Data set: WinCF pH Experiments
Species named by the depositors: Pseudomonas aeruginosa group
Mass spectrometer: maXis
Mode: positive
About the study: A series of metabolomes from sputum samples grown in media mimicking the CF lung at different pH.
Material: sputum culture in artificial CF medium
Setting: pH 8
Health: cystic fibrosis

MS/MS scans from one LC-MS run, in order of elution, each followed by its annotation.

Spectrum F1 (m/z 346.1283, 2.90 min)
# large
223.0764 [C15H11O2+ (C3H9NO4 lost)], 225.0897 [C15H13O2+ (C3H7NO4 lost)], 240.1013 [C15H14NO2+ (C3H6O4 lost)], 265.0850 [C17H13O3+ (CH7NO3 lost)]
# medium
195.0763, 199.0776, 218.0283, 222.0916 [C15H12NO+ (C3H8O5 lost)], 224.0777, 226.0925, 227.0726 [C17H9N+•], 237.1004 [C12H15NO4+•], 238.0956, 241.1064, 251.0679, 266.0924 [C17H14O3+•], 269.0818 [C16H13O4+ (C2H7NO2 lost)], 300.1230 [C17H18NO4+ (CH2O2 lost)]
Annotation: Likely formula C18H19NO6 ([M+H]+, ion C18H20NO6+). Confidence 0.91.
Ranked candidates for C18H19NO6 [M+H]+: 0.19 NC(Cc1ccc(O)c(-c2cc(CCC(=O)O)ccc2O)c1)C(=O)O (in silico) | 0.81 none of these

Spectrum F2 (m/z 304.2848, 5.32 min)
# large
256.2637 [C16H34NO+ (CH4O2 lost)]
# medium
118.0861 [C5H12NO2+ (C12H26O lost)], 122.0805 [C4H12NO3+ (C13H26 lost)], 257.2681, 286.2765
# small
88.0757 [C4H10NO+], 106.0870 [C4H12NO2+ (C13H26O lost)], 142.9999, 155.0058, 162.0000, 183.0337, 195.0600, 213.2502, 216.1920, 224.0423, 224.2381 [C15H30N+ (C2H8O3 lost)], 249.2702, 258.2782 [C16H36NO+ (CH2O2 lost)]
Annotation: Composition C17H38NO3+; not identified further. Confidence 0.94.

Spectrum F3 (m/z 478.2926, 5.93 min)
# large
337.2724 [C21H37O3+ (C2H8NO4P lost)]
# medium
95.0818, 109.1014 [C8H13+], 119.0825, 120.0867, 120.9640, 123.1178, 137.1364, 164.0092, 169.1927, 175.1471 [C13H19+], 197.1595, 245.2291, 279.1188, 306.2841, 313.2749 [C19H37O3+ (C4H8NO4P lost)], 321.8778, 338.2881
Annotation: Lipid: LPE 18:2 (C23H44NO7P, [M+H]+).

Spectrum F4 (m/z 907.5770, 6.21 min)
# large
454.2931
# medium
313.2728 [C19H37O3+], 393.2361, 436.2814, 437.2843, 455.2969
# small
216.0566, 314.2779, 438.2927, 452.9397, 456.3014, 476.2668
Annotation: Composition C42H89N2O14P2+; not identified further. Likely class: Glycerophospholipids. Confidence 1.00.

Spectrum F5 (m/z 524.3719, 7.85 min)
# large
383.3507 [C24H47O3+ (C2H8NO4P lost)]
# medium
110.0691, 137.1309, 142.1670, 151.1449, 152.0799, 155.0108 [C3H8O5P+], 157.0893 [C11H11N+•], 215.1064 [C14H15O2+], 223.2103, 310.3137, 351.3754, 352.3507, 354.3701, 359.2437, 384.3530, 451.4481, 477.2617
Annotation: Lipid: LPE 21:0 (C26H54NO7P, [M+H]+).

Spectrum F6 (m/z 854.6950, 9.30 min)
# large
184.0731 [C5H15NO4P+]
# medium
147.1420, 155.0060, 164.0052, 334.1938, 425.3800 [C30H49O+], 433.3375, 447.3565 [C25H52O4P+], 577.5158 [C37H69O4+], 579.5336 [C37H71O4+], 601.5296 [C36H74O4P+], 782.5970, 783.5797, 794.5877, 854.6923 [precursor]
# small
185.0730, 355.0739, 678.7034
Annotation: Level 3: PC O-42:3 | C50H96NO7P | [M+H]+.

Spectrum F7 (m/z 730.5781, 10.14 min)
# large
184.0734 [C5H15NO4P+]
# medium
133.0875, 174.1514, 252.2656, 253.2643, 264.2664, 265.2692, 286.2741 [C17H36NO2+], 307.2932, 308.3011, 322.3094 [C21H40NO+], 339.2897 [C21H39O3+], 364.2895, 522.5974 [C36H76N+], 532.5114, 533.4986, 550.5206 [C35H68NO3+ (C6H13O4P lost)], 667.4502
Annotation: Level 4: C41H81NO7P+.

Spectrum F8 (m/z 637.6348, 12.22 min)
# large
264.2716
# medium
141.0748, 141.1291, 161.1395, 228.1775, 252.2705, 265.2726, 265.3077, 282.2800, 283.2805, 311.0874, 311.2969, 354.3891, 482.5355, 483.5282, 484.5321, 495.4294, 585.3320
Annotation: Unknown.

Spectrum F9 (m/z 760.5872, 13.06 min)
# large
184.0739 [C5H15NO4P+]
# medium
124.9994 [C2H6O4P+], 185.0764
# small
53.8995, 69.0509, 110.0776, 127.9894, 146.9807, 148.0913, 176.0694 [C10H10NO2+], 251.1544, 287.2307, 326.1794, 332.9163, 413.2632, 478.4617, 631.3434, 760.5840 [precursor]
Annotation: Lipid PC 34:1 (C42H82NO8P, [M+H]+); chains and positions are not fixed. Confidence 1.00.
